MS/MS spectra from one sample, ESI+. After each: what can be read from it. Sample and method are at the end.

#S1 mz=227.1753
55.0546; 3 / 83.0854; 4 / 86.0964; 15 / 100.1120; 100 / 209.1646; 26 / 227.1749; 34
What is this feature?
The ion is C12H23N2O2+. RT 1.3 min.
Annotated peaks: 227.1749 C12H23N2O2+ (precursor); 209.1646 C12H21N2O+ (loss of H2O); 100.1120 C6H14N+; 86.0964 C5H12N+

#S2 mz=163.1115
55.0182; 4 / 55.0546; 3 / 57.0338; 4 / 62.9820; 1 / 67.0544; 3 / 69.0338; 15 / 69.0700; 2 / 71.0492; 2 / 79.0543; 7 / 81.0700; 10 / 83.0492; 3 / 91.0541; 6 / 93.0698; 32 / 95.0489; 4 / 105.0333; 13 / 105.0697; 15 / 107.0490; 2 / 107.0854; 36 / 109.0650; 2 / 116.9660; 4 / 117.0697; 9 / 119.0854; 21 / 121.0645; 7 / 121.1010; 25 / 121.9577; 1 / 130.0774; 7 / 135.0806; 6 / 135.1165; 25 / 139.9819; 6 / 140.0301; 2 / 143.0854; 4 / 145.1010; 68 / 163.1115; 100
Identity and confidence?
The ion is C11H15O+. RT 3.9 min.
Annotated peaks: 163.1115 C11H15O+ (precursor); 145.1010 C11H13+ (loss of H2O); 135.1165 C10H15+ (loss of CO); 135.0806 C9H11O+ (loss of C2H4); 130.0774 C10H10+•; 121.1010 C9H13+ (loss of C2H2O); 121.0645 C8H9O+ (loss of C3H6); 119.0854 C9H11+ (loss of C2H4O); 117.0697 C9H9+ (loss of C2H6O); 107.0854 C8H11+ (loss of C3H4O); 105.0697 C8H9+ (loss of C3H6O); 105.0333 C7H5O+ (loss of C4H10); 95.0489 C6H7O+ (loss of C5H8); 93.0698 C7H9+ (loss of C4H6O); 91.0541 C7H7+ (loss of C4H8O); 83.0492 C5H7O+ (loss of C6H8); 81.0700 C6H9+ (loss of C5H6O); 79.0543 C6H7+ (loss of C5H8O); 69.0338 C4H5O+ (loss of C7H10); 57.0338 C3H5O+; 55.0182 C3H3O+

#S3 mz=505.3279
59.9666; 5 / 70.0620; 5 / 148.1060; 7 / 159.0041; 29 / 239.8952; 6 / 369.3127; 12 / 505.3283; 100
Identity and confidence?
No confident match or formula. RT 6.8 min.

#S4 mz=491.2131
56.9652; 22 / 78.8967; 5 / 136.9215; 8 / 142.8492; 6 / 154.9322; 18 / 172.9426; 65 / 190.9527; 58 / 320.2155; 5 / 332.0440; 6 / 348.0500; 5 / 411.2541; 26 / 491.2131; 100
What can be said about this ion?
Unassigned. RT 7.1 min.

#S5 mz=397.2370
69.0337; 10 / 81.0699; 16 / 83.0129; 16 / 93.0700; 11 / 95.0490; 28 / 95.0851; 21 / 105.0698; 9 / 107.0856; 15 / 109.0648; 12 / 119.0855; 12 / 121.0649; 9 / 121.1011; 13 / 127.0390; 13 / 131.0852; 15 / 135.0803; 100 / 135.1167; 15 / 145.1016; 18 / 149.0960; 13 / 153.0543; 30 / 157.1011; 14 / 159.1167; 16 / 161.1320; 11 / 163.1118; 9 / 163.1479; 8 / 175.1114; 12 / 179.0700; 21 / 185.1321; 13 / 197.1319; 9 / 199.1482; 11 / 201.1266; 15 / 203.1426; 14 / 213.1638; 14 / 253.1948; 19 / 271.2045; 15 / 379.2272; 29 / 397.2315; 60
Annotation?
Unassigned. RT 7.4 min.

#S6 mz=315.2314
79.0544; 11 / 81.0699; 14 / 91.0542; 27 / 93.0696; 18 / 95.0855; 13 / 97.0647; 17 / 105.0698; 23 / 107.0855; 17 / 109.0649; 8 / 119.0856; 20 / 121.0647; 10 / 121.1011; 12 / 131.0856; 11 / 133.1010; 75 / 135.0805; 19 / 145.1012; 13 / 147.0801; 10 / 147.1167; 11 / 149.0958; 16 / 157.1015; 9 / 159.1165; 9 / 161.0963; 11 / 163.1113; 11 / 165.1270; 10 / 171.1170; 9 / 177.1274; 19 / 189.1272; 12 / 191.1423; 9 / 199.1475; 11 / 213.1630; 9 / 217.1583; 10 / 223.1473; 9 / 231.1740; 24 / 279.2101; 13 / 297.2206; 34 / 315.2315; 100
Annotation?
The ion is C21H31O2+. RT 7.4 min.
Annotated peaks: 315.2315 C21H31O2+ (precursor); 297.2206 C21H29O+ (loss of H2O); 279.2101 C21H27+ (loss of 2 H2O); 231.1740 C16H23O+ (loss of C5H8O); 217.1583 C15H21O+ (loss of C6H10O); 213.1630 C16H21+; 199.1475 C15H19+; 191.1423 C13H19O+; 189.1272 C13H17O+; 177.1274 C12H17O+; 171.1170 C13H15+; 165.1270 C11H17O+; 163.1113 C11H15O+; 161.0963 C11H13O+; 159.1165 C12H15+; 157.1015 C12H13+; 149.0958 C10H13O+; 147.1167 C11H15+; 147.0801 C10H11O+; 145.1012 C11H13+; 135.0805 C9H11O+; 133.1010 C10H13+; 131.0856 C10H11+; 121.1011 C9H13+; 121.0647 C8H9O+; 119.0856 C9H11+; 109.0649 C7H9O+; 107.0855 C8H11+; 105.0698 C8H9+; 97.0647 C6H9O+; 95.0855 C7H11+; 93.0696 C7H9+; 91.0542 C7H7+; 81.0699 C6H9+; 79.0544 C6H7+

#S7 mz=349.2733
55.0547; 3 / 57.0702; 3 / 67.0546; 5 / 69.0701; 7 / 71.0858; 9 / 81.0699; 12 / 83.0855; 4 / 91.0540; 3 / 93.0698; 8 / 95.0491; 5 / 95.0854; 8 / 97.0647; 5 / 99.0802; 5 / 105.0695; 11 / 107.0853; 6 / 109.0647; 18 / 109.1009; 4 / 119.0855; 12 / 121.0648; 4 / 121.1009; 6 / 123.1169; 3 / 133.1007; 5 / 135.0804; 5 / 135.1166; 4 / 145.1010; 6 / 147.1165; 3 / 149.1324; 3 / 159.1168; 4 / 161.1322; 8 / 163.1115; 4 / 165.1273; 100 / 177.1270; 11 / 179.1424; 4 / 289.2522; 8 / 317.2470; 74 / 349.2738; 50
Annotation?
The ion is C22H37O3+. RT 7.7 min.
Annotated peaks: 349.2738 C22H37O3+ (precursor); 317.2470 C21H33O2+ (loss of CH4O); 289.2522 C20H33O+ (loss of C2H4O2); 179.1424 C12H19O+; 177.1270 C12H17O+; 165.1273 C11H17O+; 161.1322 C12H17+; 159.1168 C12H15+; 145.1010 C11H13+; 135.1166 C10H15+; 135.0804 C9H11O+; 133.1007 C10H13+; 121.1009 C9H13+; 119.0855 C9H11+; 109.0647 C7H9O+; 107.0853 C8H11+; 105.0695 C8H9+; 99.0802 C6H11O+; 97.0647 C6H9O+; 95.0854 C7H11+; 95.0491 C6H7O+; 93.0698 C7H9+; 81.0699 C6H9+; 71.0858 C5H11+; 69.0701 C5H9+; 67.0546 C5H7+

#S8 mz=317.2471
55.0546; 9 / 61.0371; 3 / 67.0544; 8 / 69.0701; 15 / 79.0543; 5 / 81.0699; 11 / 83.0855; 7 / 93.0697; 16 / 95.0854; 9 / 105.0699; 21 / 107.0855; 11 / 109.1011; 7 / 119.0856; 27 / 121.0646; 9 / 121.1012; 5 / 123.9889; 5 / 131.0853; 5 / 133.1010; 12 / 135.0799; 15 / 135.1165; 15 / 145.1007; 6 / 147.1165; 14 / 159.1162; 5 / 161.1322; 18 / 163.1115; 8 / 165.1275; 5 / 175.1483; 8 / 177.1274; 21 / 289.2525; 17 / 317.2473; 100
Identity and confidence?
The ion is C21H33O2+. RT 7.8 min.
Annotated peaks: 317.2473 C21H33O2+ (precursor); 289.2525 C20H33O+ (loss of CO); 177.1274 C12H17O+; 175.1483 C13H19+; 165.1275 C11H17O+; 163.1115 C11H15O+; 161.1322 C12H17+; 159.1162 C12H15+; 147.1165 C11H15+; 145.1007 C11H13+; 135.1165 C10H15+; 135.0799 C9H11O+; 133.1010 C10H13+; 131.0853 C10H11+; 121.1012 C9H13+; 121.0646 C8H9O+; 119.0856 C9H11+; 109.1011 C8H13+; 107.0855 C8H11+; 105.0699 C8H9+; 95.0854 C7H11+; 93.0697 C7H9+; 83.0855 C6H11+; 81.0699 C6H9+; 79.0543 C6H7+; 69.0701 C5H9+; 67.0544 C5H7+; 55.0546 C4H7+

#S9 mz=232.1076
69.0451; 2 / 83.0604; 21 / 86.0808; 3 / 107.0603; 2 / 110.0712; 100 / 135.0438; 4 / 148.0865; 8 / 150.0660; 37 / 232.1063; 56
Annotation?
No annotation. RT 9.5 min.

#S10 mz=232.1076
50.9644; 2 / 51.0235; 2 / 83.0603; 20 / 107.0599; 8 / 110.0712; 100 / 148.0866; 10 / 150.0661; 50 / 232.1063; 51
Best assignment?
Unknown. RT 10.3 min.

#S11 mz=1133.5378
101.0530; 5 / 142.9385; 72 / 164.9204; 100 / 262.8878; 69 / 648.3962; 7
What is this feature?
Unknown. RT 11.8 min.

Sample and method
Source given for the study: environmental samples
Instrument: Q Exactive
Sample: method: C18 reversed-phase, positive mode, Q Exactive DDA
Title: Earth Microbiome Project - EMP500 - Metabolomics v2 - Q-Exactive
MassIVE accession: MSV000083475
